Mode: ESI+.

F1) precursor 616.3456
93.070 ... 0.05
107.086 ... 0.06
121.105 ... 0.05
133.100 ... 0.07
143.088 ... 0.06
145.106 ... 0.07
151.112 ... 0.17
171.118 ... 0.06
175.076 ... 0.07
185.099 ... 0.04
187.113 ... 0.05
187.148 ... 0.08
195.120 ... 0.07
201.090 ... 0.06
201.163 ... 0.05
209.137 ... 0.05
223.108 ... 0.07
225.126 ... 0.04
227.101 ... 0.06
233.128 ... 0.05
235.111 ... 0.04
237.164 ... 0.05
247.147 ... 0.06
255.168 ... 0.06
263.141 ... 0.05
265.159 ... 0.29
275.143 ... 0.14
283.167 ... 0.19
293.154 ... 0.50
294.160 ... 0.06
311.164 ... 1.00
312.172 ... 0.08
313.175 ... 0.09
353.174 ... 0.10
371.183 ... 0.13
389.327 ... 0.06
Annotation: Likely formula C34H46O9 ([M+NH4]+, ion C34H50NO9+). Likely class: Prenol lipids. Confidence 0.95. It comes off at 584 s.
Annotated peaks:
  93.070: C7H9+
  107.086: C8H11+
  187.148: C14H19+
  201.090: C13H13O2+
  201.163: C15H21+
  209.137: C9H21O5+
  225.126: C16H17O+
  235.111: C17H15O+
  237.164: C18H21+
  247.147: C19H19+
  263.141: C19H19O+
  275.143: C20H19O+
  283.167: C19H23O2+
  311.164: C20H23O3+
  312.172: C23H22N+
  353.174: C22H25O4+
  371.183: C22H27O5+

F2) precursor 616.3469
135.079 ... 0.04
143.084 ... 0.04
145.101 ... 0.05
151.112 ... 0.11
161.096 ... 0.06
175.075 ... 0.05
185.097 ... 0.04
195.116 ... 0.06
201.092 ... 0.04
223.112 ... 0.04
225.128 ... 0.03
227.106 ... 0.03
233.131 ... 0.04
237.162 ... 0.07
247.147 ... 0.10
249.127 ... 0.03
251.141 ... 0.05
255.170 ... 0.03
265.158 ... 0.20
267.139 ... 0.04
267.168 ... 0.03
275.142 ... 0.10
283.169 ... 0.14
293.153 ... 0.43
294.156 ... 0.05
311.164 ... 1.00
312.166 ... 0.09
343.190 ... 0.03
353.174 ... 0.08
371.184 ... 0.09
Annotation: Likely formula C34H46O9 ([M+NH4]+, ion C34H50NO9+). Likely class: Prenol lipids. Confidence 0.98. It comes off at 586 s.
Annotated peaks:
  145.101: C11H13+
  151.112: C10H15O+
  161.096: C11H13O+
  175.075: C11H11O2+
  195.116: C15H15+
  237.162: C18H21+
  247.147: C19H19+
  251.141: C18H19O+
  265.158: C19H21O+
  275.142: C20H19O+
  283.169: C19H23O2+
  293.153: C20H21O2+
  311.164: C20H23O3+
  353.174: C22H25O4+
  371.184: C22H27O5+

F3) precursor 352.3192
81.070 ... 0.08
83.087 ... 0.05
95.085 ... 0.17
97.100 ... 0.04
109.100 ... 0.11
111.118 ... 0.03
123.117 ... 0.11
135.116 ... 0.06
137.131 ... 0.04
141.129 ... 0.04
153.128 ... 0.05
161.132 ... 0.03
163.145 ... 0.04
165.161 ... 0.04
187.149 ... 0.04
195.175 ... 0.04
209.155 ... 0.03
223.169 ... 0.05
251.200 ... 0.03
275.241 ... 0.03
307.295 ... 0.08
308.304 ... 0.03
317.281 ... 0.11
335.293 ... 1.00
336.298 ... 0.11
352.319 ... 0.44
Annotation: The ion is C22H42NO2+. Confidence 0.99. It comes off at 587 s.
Annotated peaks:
  81.070: C6H9+
  95.085: C7H11+
  109.100: C8H13+
  123.117: C9H15+
  135.116: C10H15+
  223.169: C14H23O2+ (loss of C8H19N)
  317.281: C22H37O+ (loss of H2O + NH3)
  335.293: C22H39O2+ (loss of NH3)
  352.319: precursor

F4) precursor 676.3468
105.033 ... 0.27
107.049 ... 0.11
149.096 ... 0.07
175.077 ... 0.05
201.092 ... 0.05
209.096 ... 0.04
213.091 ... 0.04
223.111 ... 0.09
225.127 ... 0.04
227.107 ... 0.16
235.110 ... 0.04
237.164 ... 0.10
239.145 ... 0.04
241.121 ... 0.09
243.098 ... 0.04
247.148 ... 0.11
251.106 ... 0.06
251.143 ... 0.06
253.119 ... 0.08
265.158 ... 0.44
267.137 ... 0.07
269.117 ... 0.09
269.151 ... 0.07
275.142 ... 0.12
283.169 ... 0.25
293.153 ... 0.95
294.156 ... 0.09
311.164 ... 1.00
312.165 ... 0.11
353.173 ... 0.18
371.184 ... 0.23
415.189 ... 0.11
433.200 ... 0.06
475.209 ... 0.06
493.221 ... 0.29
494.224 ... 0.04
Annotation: Likely formula C39H46O9 ([M+NH4]+, ion C39H50NO9+). Likely class: Prenol lipids. Confidence 0.95. It comes off at 588 s.
Annotated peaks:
  105.033: C7H5O+
  107.049: C7H7O+
  149.096: C10H13O+
  209.096: C15H13O+
  213.091: C14H13O2+
  223.111: C16H15O+
  225.127: C16H17O+
  227.107: C15H15O2+
  237.164: C18H21+
  241.121: C16H17O2+
  247.148: C19H19+
  251.106: C17H15O2+
  251.143: C18H19O+
  253.119: C17H17O2+
  265.158: C19H21O+
  267.137: C18H19O2+
  269.117: C17H17O3+
  269.151: C18H21O2+
  275.142: C20H19O+
  283.169: C19H23O2+
  293.153: C20H21O2+
  311.164: C20H23O3+
  353.173: C22H25O4+
  371.184: C22H27O5+
  415.189: C27H27O4+
  433.200: C27H29O5+
  475.209: C29H31O6+
  493.221: C29H33O7+ (loss of C10H17NO2)

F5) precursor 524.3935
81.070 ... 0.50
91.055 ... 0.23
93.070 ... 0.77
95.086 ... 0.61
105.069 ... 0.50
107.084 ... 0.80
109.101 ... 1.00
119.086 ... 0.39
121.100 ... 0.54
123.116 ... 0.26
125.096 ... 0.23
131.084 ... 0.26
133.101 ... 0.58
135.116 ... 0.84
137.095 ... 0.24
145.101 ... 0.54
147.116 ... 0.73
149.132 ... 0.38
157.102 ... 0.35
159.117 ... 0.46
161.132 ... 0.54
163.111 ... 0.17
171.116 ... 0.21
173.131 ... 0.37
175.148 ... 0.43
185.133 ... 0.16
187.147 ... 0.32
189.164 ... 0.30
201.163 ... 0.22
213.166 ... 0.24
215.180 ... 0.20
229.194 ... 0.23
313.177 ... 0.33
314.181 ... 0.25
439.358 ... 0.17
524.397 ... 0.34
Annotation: The ion is C30H54NO6+. Confidence 0.97. It comes off at 589 s.
Annotated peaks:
  81.070: C6H9+
  93.070: C7H9+
  95.086: C7H11+
  105.069: C8H9+
  107.084: C8H11+
  109.101: C8H13+
  119.086: C9H11+
  123.116: C9H15+
  125.096: C8H13O+
  131.084: C10H11+
  135.116: C10H15+
  137.095: C9H13O+
  145.101: C11H13+
  147.116: C11H15+
  163.111: C11H15O+
  171.116: C13H15+
  173.131: C13H17+
  175.148: C13H19+
  187.147: C14H19+
  189.164: C14H21+
  201.163: C15H21+
  229.194: C17H25+
  524.397: precursor

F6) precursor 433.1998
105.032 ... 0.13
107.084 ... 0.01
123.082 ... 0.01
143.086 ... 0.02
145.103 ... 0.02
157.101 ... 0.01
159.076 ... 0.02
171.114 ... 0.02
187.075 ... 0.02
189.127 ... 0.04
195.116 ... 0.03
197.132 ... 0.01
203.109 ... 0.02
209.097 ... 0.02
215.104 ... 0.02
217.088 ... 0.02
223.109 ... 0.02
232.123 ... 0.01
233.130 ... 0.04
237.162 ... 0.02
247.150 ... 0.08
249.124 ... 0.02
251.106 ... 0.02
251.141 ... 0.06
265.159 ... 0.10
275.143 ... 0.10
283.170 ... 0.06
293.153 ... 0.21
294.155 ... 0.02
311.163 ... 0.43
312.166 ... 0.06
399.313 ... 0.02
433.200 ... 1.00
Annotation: The ion is C27H29O5+. Confidence 0.95. It comes off at 591 s.
Annotated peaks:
  105.032: C7H5O+
  187.075: C12H11O2+
  189.127: C13H17O+
  195.116: C15H15+
  223.109: C16H15O+
  233.130: C18H17+
  237.162: C18H21+ (loss of C9H8O5)
  251.141: C18H19O+ (loss of C9H10O4)
  293.153: C20H21O2+ (loss of C7H8O3)
  311.163: C20H23O3+ (loss of C7H6O2)
  433.200: precursor

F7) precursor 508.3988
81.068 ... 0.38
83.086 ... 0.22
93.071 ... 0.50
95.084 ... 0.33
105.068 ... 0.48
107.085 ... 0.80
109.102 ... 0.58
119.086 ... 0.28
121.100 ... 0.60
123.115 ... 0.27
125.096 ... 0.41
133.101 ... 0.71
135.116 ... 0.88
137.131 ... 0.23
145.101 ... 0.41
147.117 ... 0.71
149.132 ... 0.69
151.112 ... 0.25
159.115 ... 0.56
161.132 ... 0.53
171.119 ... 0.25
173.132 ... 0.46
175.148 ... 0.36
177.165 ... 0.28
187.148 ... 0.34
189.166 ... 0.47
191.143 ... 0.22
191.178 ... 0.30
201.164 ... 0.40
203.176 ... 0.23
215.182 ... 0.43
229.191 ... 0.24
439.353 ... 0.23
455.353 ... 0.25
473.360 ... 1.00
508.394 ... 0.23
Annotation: Level 3: related to the [M+NH4]+ ion of alisol A 24-acetate, CC(=O)OC(C(O)CC(C)C1=C2CC(O)C3C4(C)CCC(=O)C(C)(C)C4CCC3(C)C2(C)CC1)C(C)(C)O, with -C2H2O (-42.0106 Da). Ion C30H54NO5+, neutral C30H50O5. The formula is firmer than the structure. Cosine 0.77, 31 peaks. It comes off at 591 s.
Annotated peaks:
  83.086: C6H11+
  95.084: C7H11+
  105.068: C8H9+
  107.085: C8H11+
  125.096: C8H13O+
  135.116: C10H15+
  145.101: C11H13+
  147.117: C11H15+
  159.115: C12H15+
  173.132: C13H17+
  175.148: C13H19+
  187.148: C14H19+
  473.360: C30H49O4+ (loss of H2O + NH3)
  508.394: precursor

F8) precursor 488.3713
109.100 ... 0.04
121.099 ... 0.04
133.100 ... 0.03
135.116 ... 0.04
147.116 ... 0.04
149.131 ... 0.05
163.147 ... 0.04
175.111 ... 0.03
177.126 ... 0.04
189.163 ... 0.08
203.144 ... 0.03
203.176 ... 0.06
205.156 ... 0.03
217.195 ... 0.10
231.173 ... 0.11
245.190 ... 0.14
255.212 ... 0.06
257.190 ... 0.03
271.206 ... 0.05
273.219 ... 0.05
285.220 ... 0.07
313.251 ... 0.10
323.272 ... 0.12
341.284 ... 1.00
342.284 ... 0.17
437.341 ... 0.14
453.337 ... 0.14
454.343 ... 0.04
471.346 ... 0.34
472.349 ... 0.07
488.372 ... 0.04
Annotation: The ion is C30H50NO4+. Confidence 0.99. It comes off at 591 s.
Annotated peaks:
  147.116: C11H15+
  189.163: C14H21+
  217.195: C16H25+
  231.173: C16H23O+
  245.190: C17H25O+
  273.219: C19H29O+
  285.220: C20H29O+
  313.251: C22H33O+ (loss of C8H17NO3)
  323.272: C24H35+ (loss of C6H15NO4)
  341.284: C24H37O+ (loss of C6H13NO3)
  471.346: C30H47O4+ (loss of NH3)
  488.372: precursor

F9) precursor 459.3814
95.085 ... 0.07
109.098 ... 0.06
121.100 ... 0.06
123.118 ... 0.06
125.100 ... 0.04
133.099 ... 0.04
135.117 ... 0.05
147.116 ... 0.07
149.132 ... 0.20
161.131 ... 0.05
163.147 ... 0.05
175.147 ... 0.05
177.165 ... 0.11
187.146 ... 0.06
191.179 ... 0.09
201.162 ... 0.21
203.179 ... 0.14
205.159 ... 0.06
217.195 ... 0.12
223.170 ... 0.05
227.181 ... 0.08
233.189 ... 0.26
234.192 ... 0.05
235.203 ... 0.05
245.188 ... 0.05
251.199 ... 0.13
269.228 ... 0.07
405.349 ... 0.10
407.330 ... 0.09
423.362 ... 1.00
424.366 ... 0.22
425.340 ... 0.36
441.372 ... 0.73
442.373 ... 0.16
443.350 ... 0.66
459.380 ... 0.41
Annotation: The ion is C30H51O3+. Confidence 1.00. It comes off at 593 s.
Annotated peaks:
  95.085: C7H11+
  135.117: C10H15+
  147.116: C11H15+
  163.147: C12H19+
  175.147: C13H19+
  187.146: C14H19+
  191.179: C14H23+
  201.162: C15H21+
  203.179: C15H23+
  217.195: C16H25+
  233.189: C16H25O+
  235.203: C16H27O+
  245.188: C17H25O+
  251.199: C16H27O2+
  405.349: C30H45+ (loss of 3 H2O)
  407.330: C29H43O+ (loss of CH8O2)
  423.362: C30H47O+ (loss of 2 H2O)
  425.340: C29H45O2+ (loss of CH6O)
  441.372: C30H49O2+ (loss of H2O)
  443.350: C29H47O3+ (loss of CH4)
  459.380: precursor

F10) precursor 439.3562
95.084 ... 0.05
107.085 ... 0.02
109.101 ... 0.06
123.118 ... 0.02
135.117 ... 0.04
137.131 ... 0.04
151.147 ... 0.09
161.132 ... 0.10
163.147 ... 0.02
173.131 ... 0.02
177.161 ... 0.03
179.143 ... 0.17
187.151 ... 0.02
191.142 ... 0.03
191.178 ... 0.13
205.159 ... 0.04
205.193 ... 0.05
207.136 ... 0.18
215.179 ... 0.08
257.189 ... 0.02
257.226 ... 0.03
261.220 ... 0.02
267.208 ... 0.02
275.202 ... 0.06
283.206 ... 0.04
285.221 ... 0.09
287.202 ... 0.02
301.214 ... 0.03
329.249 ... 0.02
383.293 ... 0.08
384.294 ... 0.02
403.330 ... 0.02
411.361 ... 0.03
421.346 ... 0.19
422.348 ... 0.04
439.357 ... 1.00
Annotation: The ion is C30H47O2+. Confidence 1.00. It comes off at 599 s.
Annotated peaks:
  95.084: C7H11+
  107.085: C8H11+
  109.101: C8H13+
  135.117: C10H15+
  137.131: C10H17+
  151.147: C11H19+
  163.147: C12H19+
  173.131: C13H17+
  179.143: C12H19O+
  191.142: C13H19O+
  191.178: C14H23+
  205.193: C15H25+
  207.136: C13H19O2+
  215.179: C16H23+
  257.189: C18H25O+ (loss of C12H22O)
  257.226: C19H29+ (loss of C11H18O2)
  261.220: C18H29O+ (loss of C12H18O)
  267.208: C20H27+ (loss of C10H20O2)
  285.221: C20H29O+ (loss of C10H18O)
  301.214: C20H29O2+ (loss of C10H18)
  383.293: C26H39O2+ (loss of C4H8)
  411.361: C29H47O+ (loss of CO)
  421.346: C30H45O+ (loss of H2O)
  439.357: precursor

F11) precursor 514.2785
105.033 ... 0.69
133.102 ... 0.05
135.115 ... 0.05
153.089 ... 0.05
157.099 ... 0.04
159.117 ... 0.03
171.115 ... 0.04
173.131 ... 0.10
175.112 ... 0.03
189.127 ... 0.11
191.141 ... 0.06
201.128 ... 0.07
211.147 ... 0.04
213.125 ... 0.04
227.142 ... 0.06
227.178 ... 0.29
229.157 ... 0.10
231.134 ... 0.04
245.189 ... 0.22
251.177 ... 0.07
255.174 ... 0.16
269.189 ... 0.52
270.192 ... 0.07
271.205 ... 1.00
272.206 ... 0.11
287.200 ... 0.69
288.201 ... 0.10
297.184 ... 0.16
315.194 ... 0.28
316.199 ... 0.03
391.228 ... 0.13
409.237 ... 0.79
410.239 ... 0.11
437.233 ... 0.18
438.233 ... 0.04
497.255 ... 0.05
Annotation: Likely formula C29H36O7 ([M+NH4]+, ion C29H40NO7+). Confidence 0.98. It comes off at 600 s.
Annotated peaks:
  105.033: C7H5O+
  157.099: C12H13+
  173.131: C13H17+
  189.127: C13H17O+
  191.141: C13H19O+
  211.147: C16H19+
  213.125: C15H17O+
  227.142: C16H19O+
  227.178: C17H23+
  229.157: C16H21O+
  245.189: C17H25O+
  251.177: C19H23+
  255.174: C18H23O+
  269.189: C19H25O+
  271.205: C19H27O+
  287.200: C19H27O2+
  297.184: C20H25O2+
  315.194: C20H27O3+ (loss of C9H13NO4)
  409.237: C26H33O4+ (loss of C3H7NO3)

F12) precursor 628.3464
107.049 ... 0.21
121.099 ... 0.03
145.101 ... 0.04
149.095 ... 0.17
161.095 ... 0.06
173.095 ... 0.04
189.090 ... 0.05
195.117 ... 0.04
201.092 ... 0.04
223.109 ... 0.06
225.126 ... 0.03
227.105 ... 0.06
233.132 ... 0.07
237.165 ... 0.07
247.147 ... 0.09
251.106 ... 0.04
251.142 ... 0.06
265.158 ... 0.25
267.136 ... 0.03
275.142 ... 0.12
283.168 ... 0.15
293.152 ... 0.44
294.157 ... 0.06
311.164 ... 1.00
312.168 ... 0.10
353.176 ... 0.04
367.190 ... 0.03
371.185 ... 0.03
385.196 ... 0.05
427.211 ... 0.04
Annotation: Likely formula C35H46O9 ([M+NH4]+, ion C35H50NO9+). Likely class: Prenol lipids. Confidence 0.99. It comes off at 600 s.
Annotated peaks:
  107.049: C7H7O+
  149.095: C10H13O+
  161.095: C11H13O+
  189.090: C12H13O2+
  223.109: C16H15O+
  227.105: C15H15O2+
  233.132: C18H17+
  247.147: C19H19+
  251.142: C18H19O+
  265.158: C19H21O+
  275.142: C20H19O+
  283.168: C19H23O2+
  293.152: C20H21O2+
  311.164: C20H23O3+
  385.196: C23H29O5+
  427.211: C25H31O6+

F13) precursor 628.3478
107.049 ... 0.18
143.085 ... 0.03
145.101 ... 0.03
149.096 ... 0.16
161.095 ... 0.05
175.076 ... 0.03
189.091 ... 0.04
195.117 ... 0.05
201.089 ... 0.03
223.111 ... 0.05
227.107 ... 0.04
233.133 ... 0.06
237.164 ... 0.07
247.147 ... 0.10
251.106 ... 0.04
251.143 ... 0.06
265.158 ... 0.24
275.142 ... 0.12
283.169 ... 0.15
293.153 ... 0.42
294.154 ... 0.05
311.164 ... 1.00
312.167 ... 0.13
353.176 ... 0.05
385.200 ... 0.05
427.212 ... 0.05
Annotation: Likely formula C35H46O9 ([M+NH4]+, ion C35H50NO9+). Likely class: Prenol lipids. Confidence 1.00. It comes off at 601 s.
Annotated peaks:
  107.049: C7H7O+
  149.096: C10H13O+
  161.095: C11H13O+
  223.111: C16H15O+
  233.133: C18H17+
  237.164: C18H21+
  247.147: C19H19+
  251.143: C18H19O+
  265.158: C19H21O+
  275.142: C20H19O+
  283.169: C19H23O2+
  293.153: C20H21O2+
  311.164: C20H23O3+
  385.200: C23H29O5+

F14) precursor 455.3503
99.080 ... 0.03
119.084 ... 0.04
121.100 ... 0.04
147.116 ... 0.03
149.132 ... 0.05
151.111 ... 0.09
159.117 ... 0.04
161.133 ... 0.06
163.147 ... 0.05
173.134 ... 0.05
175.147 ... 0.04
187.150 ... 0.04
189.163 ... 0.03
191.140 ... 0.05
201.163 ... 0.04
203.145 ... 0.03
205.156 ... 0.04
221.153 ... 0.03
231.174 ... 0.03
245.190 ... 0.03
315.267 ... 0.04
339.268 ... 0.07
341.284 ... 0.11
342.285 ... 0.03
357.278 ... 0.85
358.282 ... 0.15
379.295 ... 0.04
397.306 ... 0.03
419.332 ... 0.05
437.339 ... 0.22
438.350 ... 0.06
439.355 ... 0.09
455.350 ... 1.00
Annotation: The ion is C30H47O3+. Confidence 1.00. It comes off at 601 s.
Annotated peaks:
  119.084: C9H11+
  151.111: C10H15O+
  159.117: C12H15+
  163.147: C12H19+
  175.147: C13H19+
  201.163: C15H21+
  315.267: C22H35O+ (loss of C8H12O2)
  339.268: C24H35O+ (loss of C6H12O2)
  357.278: C24H37O2+ (loss of C6H10O)
  379.295: C27H39O+ (loss of C3H8O2)
  437.339: C30H45O2+ (loss of H2O)
  455.350: precursor

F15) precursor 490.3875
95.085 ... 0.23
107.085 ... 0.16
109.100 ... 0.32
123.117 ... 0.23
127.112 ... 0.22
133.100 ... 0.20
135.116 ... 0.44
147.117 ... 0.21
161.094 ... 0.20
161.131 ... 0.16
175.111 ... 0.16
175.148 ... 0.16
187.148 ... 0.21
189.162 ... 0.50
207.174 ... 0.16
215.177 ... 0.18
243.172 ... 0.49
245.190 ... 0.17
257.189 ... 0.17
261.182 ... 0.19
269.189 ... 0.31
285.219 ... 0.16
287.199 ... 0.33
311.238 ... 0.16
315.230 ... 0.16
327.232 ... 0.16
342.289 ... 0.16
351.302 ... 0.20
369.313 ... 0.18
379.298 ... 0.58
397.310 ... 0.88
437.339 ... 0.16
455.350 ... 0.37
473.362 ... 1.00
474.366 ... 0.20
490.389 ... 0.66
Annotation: The ion is C30H52NO4+. Confidence 0.99. It comes off at 602 s.
Annotated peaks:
  95.085: C7H11+
  107.085: C8H11+
  109.100: C8H13+
  123.117: C9H15+
  127.112: C8H15O+
  135.116: C10H15+
  147.117: C11H15+
  175.111: C12H15O+
  175.148: C13H19+
  187.148: C14H19+
  189.162: C14H21+
  207.174: C14H23O+
  215.177: C16H23+
  243.172: C17H23O+
  245.190: C17H25O+
  257.189: C18H25O+
  261.182: C17H25O2+
  269.189: C19H25O+
  285.219: C20H29O+
  287.199: C19H27O2+
  315.230: C21H31O2+ (loss of C9H21NO2)
  342.289: C24H38O+•
  369.313: C26H41O+ (loss of C4H11NO3)
  379.298: C27H39O+ (loss of C3H13NO3)
  397.310: C27H41O2+ (loss of C3H11NO2)
  437.339: C30H45O2+ (loss of 2 H2O + NH3)
  455.350: C30H47O3+ (loss of H2O + NH3)
  473.362: C30H49O4+ (loss of NH3)
  490.389: precursor

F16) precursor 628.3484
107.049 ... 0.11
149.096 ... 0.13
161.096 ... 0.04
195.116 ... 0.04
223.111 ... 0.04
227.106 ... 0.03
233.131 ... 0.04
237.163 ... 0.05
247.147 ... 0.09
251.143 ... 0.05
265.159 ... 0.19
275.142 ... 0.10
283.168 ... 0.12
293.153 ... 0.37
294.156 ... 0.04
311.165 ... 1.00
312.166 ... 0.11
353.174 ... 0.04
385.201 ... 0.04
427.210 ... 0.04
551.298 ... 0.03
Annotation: The ion is C35H50NO9+. Likely class: Prenol lipids. Confidence 1.00. It comes off at 602 s.
Annotated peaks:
  107.049: C7H7O+
  149.096: C10H13O+
  223.111: C16H15O+
  233.131: C18H17+
  237.163: C18H21+
  247.147: C19H19+
  251.143: C18H19O+
  275.142: C20H19O+
  283.168: C19H23O2+
  293.153: C20H21O2+
  311.165: C23H21N+•
  353.174: C22H25O4+
  427.210: C25H31O6+

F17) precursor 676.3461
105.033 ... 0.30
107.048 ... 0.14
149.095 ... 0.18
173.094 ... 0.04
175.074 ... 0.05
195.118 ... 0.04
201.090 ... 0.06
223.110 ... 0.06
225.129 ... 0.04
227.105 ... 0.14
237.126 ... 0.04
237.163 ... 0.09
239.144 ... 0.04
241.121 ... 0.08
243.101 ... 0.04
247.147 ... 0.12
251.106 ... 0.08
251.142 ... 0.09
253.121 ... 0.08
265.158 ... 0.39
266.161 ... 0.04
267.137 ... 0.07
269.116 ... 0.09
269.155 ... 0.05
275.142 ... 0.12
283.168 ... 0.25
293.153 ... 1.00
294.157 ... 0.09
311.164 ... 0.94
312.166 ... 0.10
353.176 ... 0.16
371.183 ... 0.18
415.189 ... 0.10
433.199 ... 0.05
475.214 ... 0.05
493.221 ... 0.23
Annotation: Likely formula C39H46O9 ([M+NH4]+, ion C39H50NO9+). Likely class: Prenol lipids. Confidence 0.96. It comes off at 603 s.
Annotated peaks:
  105.033: C7H5O+
  107.048: C7H7O+
  149.095: C10H13O+
  175.074: C11H11O2+
  201.090: C13H13O2+
  223.110: C16H15O+
  227.105: C15H15O2+
  237.163: C18H21+
  241.121: C16H17O2+
  243.101: C15H15O3+
  247.147: C19H19+
  251.106: C17H15O2+
  251.142: C18H19O+
  253.121: C17H17O2+
  265.158: C19H21O+
  267.137: C18H19O2+
  269.116: C17H17O3+
  275.142: C20H19O+
  283.168: C19H23O2+
  293.153: C20H21O2+
  311.164: C20H23O3+
  353.176: C25H23NO+•
  371.183: C22H27O5+
  415.189: C27H27O4+
  433.199: C27H29O5+
  493.221: C29H33O7+ (loss of C10H17NO2)

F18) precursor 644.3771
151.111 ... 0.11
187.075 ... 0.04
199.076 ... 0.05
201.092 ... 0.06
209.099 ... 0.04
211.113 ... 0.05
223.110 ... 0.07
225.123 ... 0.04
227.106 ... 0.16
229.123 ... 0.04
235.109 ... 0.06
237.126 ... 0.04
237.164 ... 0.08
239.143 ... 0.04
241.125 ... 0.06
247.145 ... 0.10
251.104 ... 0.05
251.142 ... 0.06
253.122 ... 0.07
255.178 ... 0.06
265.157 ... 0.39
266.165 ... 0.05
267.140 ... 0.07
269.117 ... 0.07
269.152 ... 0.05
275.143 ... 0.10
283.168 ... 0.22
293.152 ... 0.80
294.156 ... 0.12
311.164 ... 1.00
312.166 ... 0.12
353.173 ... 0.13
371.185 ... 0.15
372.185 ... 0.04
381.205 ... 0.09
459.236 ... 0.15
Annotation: Likely formula C36H50O9 ([M+NH4]+, ion C36H54NO9+). Likely class: Prenol lipids. Confidence 0.96. It comes off at 604 s.
Annotated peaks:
  151.111: C10H15O+
  187.075: C12H11O2+
  199.076: C13H11O2+
  223.110: C16H15O+
  227.106: C15H15O2+
  235.109: C17H15O+
  247.145: C19H19+
  251.104: C17H15O2+
  251.142: C18H19O+
  253.122: C17H17O2+
  265.157: C19H21O+
  269.117: C17H17O3+
  269.152: C18H21O2+
  275.143: C20H19O+
  283.168: C19H23O2+
  293.152: C20H21O2+
  311.164: C20H23O3+
  353.173: C22H25O4+
  371.185: C22H27O5+
  381.205: C24H29O4+
  459.236: C26H35O7+ (loss of C10H19NO2)

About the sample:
Sample origin: Euphorbia lathyris
Mass spectrometer: Maxis II q-TOF
Preparation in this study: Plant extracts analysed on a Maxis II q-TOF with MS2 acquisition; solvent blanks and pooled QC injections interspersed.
Title: Various plant parts
Tags: Euphorbia, LC-MS
